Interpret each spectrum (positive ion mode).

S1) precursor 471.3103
69.070 | 44 [C5H9+]
81.070 | 33 [C6H9+]
83.086 | 20 [C6H11+]
85.065 | 43 [C5H9O+]
93.070 | 19 [C7H9+]
95.086 | 26 [C7H11+]
97.065 | 24 [C6H9O+]
99.081 | 27 [C6H11O+]
107.086 | 23 [C8H11+]
109.101 | 67 [C8H13+]
111.081 | 95 [C7H11O+]
121.101 | 17
123.080 | 14 [C8H11O+]
135.081 | 17 [C9H11O+]
135.117 | 14 [C10H15+]
137.096 | 18 [C9H13O+]
139.076 | 15 [C8H11O2+]
145.101 | 14 [C11H13+]
155.107 | 25 [C9H15O2+]
159.117 | 16 [C12H15+]
167.107 | 17 [C10H15O2+]
173.096 | 31 [C12H13O+]
177.089 | 20
187.112 | 28 [C13H15O+]
197.133 | 15 [C15H17+]
201.127 | 29 [C14H17O+]
203.107 | 31 [C13H15O2+]
215.143 | 23 [C15H19O+]
299.201 | 30 [C20H27O2+ (loss of C9H16O3)]
304.191 | 77
313.216 | 16 [C21H29O2+ (loss of C8H14O3)]
421.273 | 16 [C28H37O3+ (loss of CH6O2)]
427.285 | 32 [C27H39O4+ (loss of C2H4O)]
439.284 | 17 [C28H39O4+ (loss of CH4O)]
453.303 | 71
471.313 | 100 [C29H43O5+ (precursor)]
Annotation: Ion formula C29H43O5+; adduct and structure open. It comes off at 393 s.

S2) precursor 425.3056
59.049 | 6 [C3H7O+]
69.070 | 16 [C5H9+]
71.086 | 22 [C5H11+]
81.070 | 12 [C6H9+]
83.086 | 9 [C6H11+]
95.086 | 14 [C7H11+]
97.065 | 7 [C6H9O+]
107.086 | 9 [C8H11+]
109.101 | 8 [C8H13+]
119.086 | 6 [C9H11+]
121.101 | 6
123.117 | 13 [C9H15+]
145.101 | 5 [C11H13+]
157.101 | 5 [C12H13+]
165.127 | 13 [C11H17O+]
173.096 | 21 [C12H13O+]
181.101 | 5 [C14H13+]
183.117 | 8 [C14H15+]
189.091 | 6 [C12H13O2+]
195.117 | 6 [C15H15+]
197.133 | 8 [C15H17+]
213.128 | 9 [C15H17O+]
223.148 | 11 [C17H19+]
227.143 | 10 [C16H19O+ (loss of C12H22O2)]
239.143 | 10 [C17H19O+ (loss of C11H22O2)]
241.159 | 27 [C17H21O+ (loss of C11H20O2)]
251.179 | 6 [C19H23+ (loss of C9H18O3)]
265.160 | 7 [C19H21O+ (loss of C9H20O2)]
267.175 | 10 [C19H23O+ (loss of C9H18O2)]
283.170 | 6 [C19H23O2+ (loss of C9H18O)]
293.190 | 7 [C21H25O+ (loss of C7H16O2)]
319.205 | 5
349.253 | 10 [C25H33O+ (loss of C3H8O2)]
389.286 | 5
407.296 | 24 [C28H39O2+ (loss of H2O)]
425.306 | 100 [C28H41O3+ (precursor)]
Annotation: Ion formula C28H41O3+; adduct and structure open. It comes off at 394 s.

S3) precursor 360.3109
57.070 | 4 [C4H9+]
60.045 | 82 [C2H6NO+]
67.054 | 5 [C5H7+]
69.070 | 6 [C5H9+]
79.054 | 4 [C6H7+]
81.070 | 7 [C6H9+]
83.086 | 5 [C6H11+]
86.060 | 8 [C4H8NO+]
93.070 | 6 [C7H9+]
95.086 | 8 [C7H11+]
102.055 | 21 [C4H8NO2+]
109.101 | 7 [C8H13+]
121.101 | 7
135.117 | 4 [C10H15+]
252.269 | 7 [C17H34N+ (loss of C3H8O4)]
264.269 | 60 [C18H34N+ (loss of C2H8O4)]
265.252 | 20 [C18H33O+ (loss of C2H9NO3)]
282.279 | 93 [C18H36NO+ (loss of C2H6O3)]
283.283 | 12
300.290 | 15 [C18H38NO2+ (loss of C2H4O2)]
306.279 | 8 [C20H36NO+ (loss of 3 H2O)]
324.290 | 27 [C20H38NO2+ (loss of 2 H2O)]
325.293 | 4
342.300 | 100 [C20H40NO3+ (loss of H2O)]
343.303 | 15
360.311 | 8 [C20H42NO4+ (precursor)]
Annotation: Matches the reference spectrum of Cer 20:0;O3: C20H41NO4, ion [M+H]+. Belongs to ceramide. It comes off at 395 s.

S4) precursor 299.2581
55.055 | 29 [C4H7+]
57.070 | 25 [C4H9+]
67.054 | 26 [C5H7+]
69.070 | 85 [C5H9+]
71.086 | 16 [C5H11+]
81.070 | 60 [C6H9+]
83.086 | 84 [C6H11+]
93.070 | 19 [C7H9+]
95.086 | 62 [C7H11+]
97.065 | 13 [C6H9O+]
97.101 | 100 [C7H13+]
105.070 | 10 [C8H9+ (loss of C10H26O3)]
107.086 | 19 [C8H11+ (loss of C10H24O3)]
109.101 | 43 [C8H13+ (loss of C10H22O3)]
111.081 | 11 [C7H11O+ (loss of C11H24O2)]
111.117 | 42 [C8H15+ (loss of C10H20O3)]
119.086 | 17 [C9H11+ (loss of C9H24O3)]
121.101 | 32
123.117 | 23 [C9H15+ (loss of C9H20O3)]
125.133 | 13 [C9H17+ (loss of C9H18O3)]
133.101 | 24 [C10H13+ (loss of C8H22O3)]
135.117 | 25 [C10H15+ (loss of C8H20O3)]
137.133 | 10 [C10H17+ (loss of C8H18O3)]
147.117 | 19 [C11H15+ (loss of C7H20O3)]
149.133 | 25 [C11H17+ (loss of C7H18O3)]
151.112 | 11 [C10H15O+ (loss of C8H20O2)]
161.132 | 20 [C12H17+ (loss of C6H18O3)]
163.148 | 20 [C12H19+ (loss of C6H16O3)]
165.127 | 11
175.148 | 15
179.143 | 10
189.164 | 11
245.226 | 34 [C18H29+ (loss of 3 H2O)]
259.060 | 13
263.237 | 40 [C18H31O+ (loss of 2 H2O)]
281.247 | 25 [C18H33O2+ (loss of H2O)]
Annotation: Ion formula C18H35O3+; adduct and structure open. It comes off at 396 s.

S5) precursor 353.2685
55.055 | 21 [C4H7+]
57.034 | 29 [C3H5O+]
57.070 | 21 [C4H9+]
67.054 | 63 [C5H7+]
69.070 | 49 [C5H9+]
71.086 | 67 [C5H11+]
72.081 | 28
79.054 | 23 [C6H7+]
81.070 | 84 [C6H9+]
83.086 | 29 [C6H11+]
93.070 | 33 [C7H9+]
95.086 | 83 [C7H11+]
97.101 | 28 [C7H13+]
99.081 | 56 [C6H11O+]
107.086 | 43 [C8H11+]
109.101 | 51 [C8H13+]
117.055 | 20 [C5H9O3+]
119.086 | 21 [C9H11+]
121.101 | 35
123.117 | 21 [C9H15+]
125.096 | 23 [C8H13O+]
135.117 | 35 [C10H15+]
137.096 | 45 [C9H13O+]
147.117 | 23 [C11H15+]
149.133 | 19 [C11H17+]
153.127 | 28 [C10H17O+]
182.118 | 18
200.128 | 23
243.211 | 19 [C18H27+ (loss of C3H10O4)]
261.221 | 38 [C18H29O+ (loss of C3H8O3)]
279.232 | 36 [C18H31O2+ (loss of C3H6O2)]
312.254 | 18
334.202 | 20
335.205 | 21
336.326 | 42
353.269 | 100 [C21H37O4+ (precursor)]
Annotation: Ion formula C21H37O4+; adduct and structure open. It comes off at 397 s.

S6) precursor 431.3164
85.065 | 7
107.086 | 6 [C8H11+]
109.101 | 6 [C8H13+]
113.060 | 7
121.101 | 10
133.101 | 5 [C10H13+]
145.101 | 5 [C11H13+]
147.117 | 8 [C11H15+]
157.101 | 14 [C12H13+]
159.117 | 8 [C12H15+]
175.112 | 5 [C12H15O+]
214.107 | 5
253.195 | 47 [C19H25+ (loss of C8H18O4)]
254.199 | 6
271.206 | 100 [C19H27O+ (loss of C8H16O3)]
272.209 | 13
355.263 | 9
413.305 | 35
414.309 | 7
431.316 | 16 [C27H43O4+ (precursor)]
Annotation: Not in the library, but it fragments like diosgenin (CC1CCC2(OC1)OC1CC3C4CC=C5CC(O)CCC5(C)C4CCC3(C)C1C2C) offset by +15.9949 = +O. Likely C27H42O4, observed as [M+H]+. Most simply an extra oxygen (hydroxylated or oxidized form), position undetermined. The scaffold is a hypothesis. It comes off at 397 s.

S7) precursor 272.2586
57.070 | 7 [C4H9+]
62.060 | 100 [C2H8NO+]
71.086 | 6 [C5H11+]
95.086 | 6 [C7H11+ (loss of C9H23NO2)]
254.199 | 5
255.232 | 13 [C16H31O2+ (loss of NH3)]
272.258 | 21 [C16H34NO2+ (precursor)]
Annotation: N-acylethanolamine; NAE 14:0; C16H33NO2; [M+H]+. It comes off at 399 s.

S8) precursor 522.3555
86.096 | 11 [C5H12N+]
104.107 | 28 [C5H14NO+]
184.073 | 100 [C5H15NO4P+]
308.295 | 22 [C20H38NO+]
481.292 | 15
522.356 | 9 [C26H53NO7P+ (precursor)]
Annotation: Level 3: LPC 18:1 | C26H52NO7P | [M+H]+. It comes off at 400 s.

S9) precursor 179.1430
55.055 | 8 [C4H7+ (loss of C8H12O)]
56.965 | 9
57.070 | 8 [C4H9+ (loss of C8H10O)]
67.054 | 36 [C5H7+ (loss of C7H12O)]
69.070 | 8 [C5H9+ (loss of C7H10O)]
79.054 | 28 [C6H7+ (loss of C6H12O)]
81.034 | 8 [C5H5O+ (loss of C7H14)]
81.070 | 45 [C6H9+ (loss of C6H10O)]
83.049 | 18 [C5H7O+ (loss of C7H12)]
83.086 | 13 [C6H11+ (loss of C6H8O)]
91.054 | 23 [C7H7+ (loss of C5H12O)]
93.070 | 24 [C7H9+ (loss of C5H10O)]
95.049 | 6 [C6H7O+ (loss of C6H12)]
95.086 | 45 [C7H11+ (loss of C5H8O)]
96.044 | 5
97.065 | 21 [C6H9O+ (loss of C6H10)]
105.070 | 17 [C8H9+ (loss of C4H10O)]
107.086 | 9 [C8H11+ (loss of C4H8O)]
109.065 | 5 [C7H9O+ (loss of C5H10)]
109.101 | 10 [C8H13+ (loss of C4H6O)]
111.080 | 7 [C7H11O+ (loss of C5H8)]
113.096 | 10 [C7H13O+ (loss of C5H6)]
119.049 | 10
119.086 | 26 [C9H11+ (loss of C3H8O)]
120.044 | 20
121.101 | 7
124.039 | 13
133.101 | 23 [C10H13+ (loss of C2H6O)]
135.117 | 8 [C10H15+ (loss of C2H4O)]
138.055 | 8
138.091 | 15
148.052 | 5
152.107 | 6
157.057 | 9
161.132 | 24 [C12H17+ (loss of H2O)]
179.143 | 100 [C12H19O+ (precursor)]
Annotation: Ion formula C12H19O+; adduct and structure open. It comes off at 400 s.

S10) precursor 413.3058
81.070 | 6 [C6H9+]
85.065 | 10 [C5H9O+]
95.086 | 7 [C7H11+]
107.086 | 10 [C8H11+]
109.101 | 10 [C8H13+]
113.060 | 5 [C6H9O2+]
119.086 | 7 [C9H11+]
121.101 | 15
133.101 | 9 [C10H13+]
143.086 | 7 [C11H11+]
145.101 | 8 [C11H13+]
147.117 | 13 [C11H15+]
157.101 | 20 [C12H13+]
159.117 | 13 [C12H15+]
161.132 | 5 [C12H17+]
163.037 | 7
170.118 | 9
171.117 | 8 [C13H15+]
175.112 | 7 [C12H15O+]
182.118 | 26
183.120 | 7
197.133 | 6 [C15H17+]
213.164 | 7 [C16H21+]
214.107 | 40
215.111 | 7
225.164 | 7 [C17H21+ (loss of C10H20O3)]
253.195 | 62 [C19H25+ (loss of C8H16O3)]
254.199 | 9
271.206 | 100 [C19H27O+ (loss of C8H14O2)]
272.209 | 12
273.183 | 29
312.290 | 9
355.263 | 7 [C24H35O2+ (loss of C3H6O)]
394.274 | 7
395.288 | 7
413.300 | 36
Annotation: Ion formula C27H41O3+; adduct and structure open. Class: Steroids and steroid derivatives. It comes off at 402 s.

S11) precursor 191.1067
57.034 | 3 [C3H5O+ (loss of C9H10O)]
107.049 | 9 [C7H7O+ (loss of C5H8O)]
135.080 | 51 [C9H11O+ (loss of C3H4O)]
136.084 | 3
147.080 | 4 [C10H11O+ (loss of C2H4O)]
150.055 | 3
151.039 | 3
167.977 | 2
174.055 | 43
191.107 | 100 [C12H15O2+ (precursor)]
Annotation: Ion formula C12H15O2+; adduct and structure open. It comes off at 403 s.

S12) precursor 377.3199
55.055 | 2 [C4H7+]
57.070 | 4 [C4H9+]
69.070 | 22 [C5H9+]
81.070 | 5 [C6H9+]
83.086 | 6 [C6H11+]
93.070 | 3 [C7H9+]
95.086 | 3 [C7H11+]
97.101 | 2 [C7H13+]
107.086 | 4 [C8H11+]
109.101 | 2 [C8H13+]
121.101 | 2
123.117 | 2 [C9H15+]
135.117 | 3 [C10H15+]
149.132 | 6 [C11H17+]
157.101 | 43 [C12H13+]
158.105 | 3
159.117 | 34 [C12H15+]
160.120 | 3
171.117 | 9 [C13H15+]
183.117 | 2 [C14H15+ (loss of C14H26)]
185.132 | 2 [C14H17+ (loss of C14H24)]
197.133 | 4 [C15H17+ (loss of C13H24)]
211.148 | 2 [C16H19+ (loss of C12H22)]
251.179 | 4 [C19H23+ (loss of C9H18)]
253.195 | 5 [C19H25+ (loss of C9H16)]
377.320 | 100 [C28H41+ (precursor)]
Annotation: Ion formula C28H41+; adduct and structure open. It comes off at 405 s.
Structure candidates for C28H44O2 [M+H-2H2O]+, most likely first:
- 0.06 CC1=C(C=CC2=CCCC3(C)C2CCC3C(C)C=CC(C)C(C)C)CC(O)CC1O
- 0.05 CC(C)C(C)C=CC(C)C1CCC2C3=C(CCC21C)C1(C)CCC(O)CC1(O)C=C3 (in silico)
- 0.89 something else

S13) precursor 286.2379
57.070 | 18 [C4H9+]
67.054 | 5 [C5H7+]
69.070 | 5 [C5H9+]
71.086 | 17 [C5H11+]
76.039 | 100 [C2H6NO2+]
81.070 | 9 [C6H9+]
85.101 | 9 [C6H13+]
95.086 | 15 [C7H11+ (loss of C9H21NO3)]
97.101 | 5 [C7H13+ (loss of C9H19NO3)]
109.101 | 9 [C8H13+ (loss of C8H19NO3)]
113.060 | 54
165.055 | 10
211.206 | 8
268.300 | 5
Annotation: [M+H]+ of C16H31NO3. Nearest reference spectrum Gly-C14:0, CCCCCCCCCCCCCC(=O)NCC(=O)O; the fit is partial, so an isomer is as likely. Chain isomers are possible. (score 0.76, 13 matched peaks). It comes off at 405 s.

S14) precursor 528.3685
57.070 | 13 [C4H9+]
69.070 | 60 [C5H9+]
71.086 | 4 [C5H11+]
81.070 | 11 [C6H9+]
83.086 | 21 [C6H11+]
88.039 | 13 [C3H6NO2+]
93.070 | 6 [C7H9+]
95.086 | 9 [C7H11+]
107.086 | 5 [C8H11+]
109.101 | 6 [C8H13+]
119.086 | 5 [C9H11+]
121.101 | 5
125.133 | 14 [C9H17+]
133.101 | 4 [C10H13+]
134.045 | 27 [C4H8NO4+]
135.117 | 5 [C10H15+]
145.101 | 5 [C11H13+]
149.133 | 6 [C11H17+]
157.101 | 24 [C12H13+]
159.117 | 17 [C12H15+]
168.138 | 5 [C10H18NO+]
171.117 | 7 [C13H15+]
186.149 | 100 [C10H20NO2+]
197.134 | 5
200.165 | 6 [C11H22NO2+]
251.180 | 5 [C19H23+]
253.195 | 9 [C19H25+]
269.190 | 5 [C19H25O+]
271.206 | 19 [C19H27O+]
313.273 | 7 [C19H37O3+]
314.277 | 8
326.305 | 9 [C20H40NO2+]
377.320 | 58 [C28H41+ (loss of C4H9NO5)]
378.323 | 9
395.331 | 21 [C28H43O+ (loss of C4H7NO4)]
468.272 | 16
Annotation: Ion formula probably C32H50NO5+. Another ion of the same compound would help confirm this. It comes off at 405 s.

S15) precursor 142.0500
55.018 | 4 [C3H3O+ (loss of C3H5NO2)]
55.055 | 1 [C4H7+ (loss of C2HNO3)]
69.034 | 1 [C4H5O+ (loss of C2H3NO2)]
70.065 | 1 [C4H8N+ (loss of C2O3)]
71.049 | 1 [C4H7O+ (loss of C2HNO2)]
72.044 | 3 [C3H6NO+ (loss of C3H2O2)]
72.081 | 1
74.060 | 2
81.034 | 1 [C5H5O+ (loss of CH3NO2)]
81.070 | 2
83.013 | 1 [C4H3O2+ (loss of C2H5NO)]
83.049 | 2 [C5H7O+ (loss of CHNO2)]
83.085 | 1
84.081 | 3
95.086 | 1
96.044 | 4 [C5H6NO+ (loss of CH2O2)]
96.081 | 1
97.028 | 11 [C5H5O2+ (loss of CH3NO)]
97.065 | 4
97.101 | 1
100.039 | 15 [C4H6NO2+ (loss of C2H2O)]
100.112 | 1
112.087 | 2
114.055 | 1 [C5H8NO2+ (loss of CO)]
114.092 | 2
115.039 | 15 [C5H7O3+ (loss of HCN)]
118.968 | 1
124.039 | 6 [C6H6NO2+ (loss of H2O)]
125.023 | 18 [C6H5O3+ (loss of NH3)]
125.060 | 1
128.062 | 1
142.050 | 100 [C6H8NO3+ (precursor)]
Annotation: Ion formula C6H8NO3+; adduct and structure open. It comes off at 405 s.

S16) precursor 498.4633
156.138 | 97 [C9H18NO+]
157.142 | 5
326.305 | 7 [C20H40NO2+ (loss of C9H20N2O)]
498.463 | 100 [C29H60N3O3+ (precursor)]
Annotation: C29H60N3O3+; most likely C29H59N3O3 as [M+H]+. No structure assigned. It comes off at 407 s.

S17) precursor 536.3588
75.044 | 8 [C3H7O2+]
117.091 | 7 [C6H13O2+]
135.080 | 69 [C9H11O+]
170.154 | 12 [C10H20NO+]
173.096 | 16 [C12H13O+]
184.073 | 6
191.107 | 4 [C12H15O2+]
209.117 | 100 [C12H17O3+]
210.121 | 6
251.164 | 64 [C15H23O3+]
252.168 | 6
309.206 | 13 [C18H29O4+]
500.299 | 13
Annotation: C30H50NO7+; most likely C30H46O7 as [M+NH4]+. No structure assigned. Class: Benzene and substituted derivatives. It comes off at 409 s.

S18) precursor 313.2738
55.055 | 11 [C4H7+]
57.070 | 18 [C4H9+]
67.054 | 11 [C5H7+]
69.070 | 28 [C5H9+]
71.086 | 17 [C5H11+]
81.070 | 23 [C6H9+]
83.086 | 30 [C6H11+]
85.101 | 9 [C6H13+]
91.054 | 100 [C7H7+]
92.058 | 5
93.070 | 5 [C7H9+]
95.086 | 27 [C7H11+]
97.101 | 22 [C7H13+]
107.086 | 4 [C8H11+]
109.101 | 18 [C8H13+]
111.117 | 8 [C8H15+]
119.086 | 6 [C9H11+ (loss of C10H26O3)]
121.101 | 5
123.117 | 8 [C9H15+ (loss of C10H22O3)]
133.101 | 7 [C10H13+ (loss of C9H24O3)]
137.096 | 4 [C9H13O+ (loss of C10H24O2)]
137.133 | 5 [C10H17+ (loss of C9H20O3)]
147.117 | 5 [C11H15+ (loss of C8H22O3)]
149.023 | 39
155.143 | 12 [C10H19O+ (loss of C9H18O2)]
245.227 | 7 [C18H29+ (loss of CH8O3)]
263.237 | 6 [C18H31O+ (loss of CH6O2)]
299.258 | 5 [C18H35O3+ (loss of CH2)]
313.274 | 35 [C19H37O3+ (precursor)]
Annotation: Ion formula C19H37O3+; adduct and structure open. It comes off at 410 s.

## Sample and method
Sample origin: Alternaria
MS platform: Q Exactive
Method: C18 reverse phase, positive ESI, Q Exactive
Time: 3 weeks
Material: fungal culture extract
Extract: ethyl acetate
Project: Chemical and Genetic Fungal Diversity
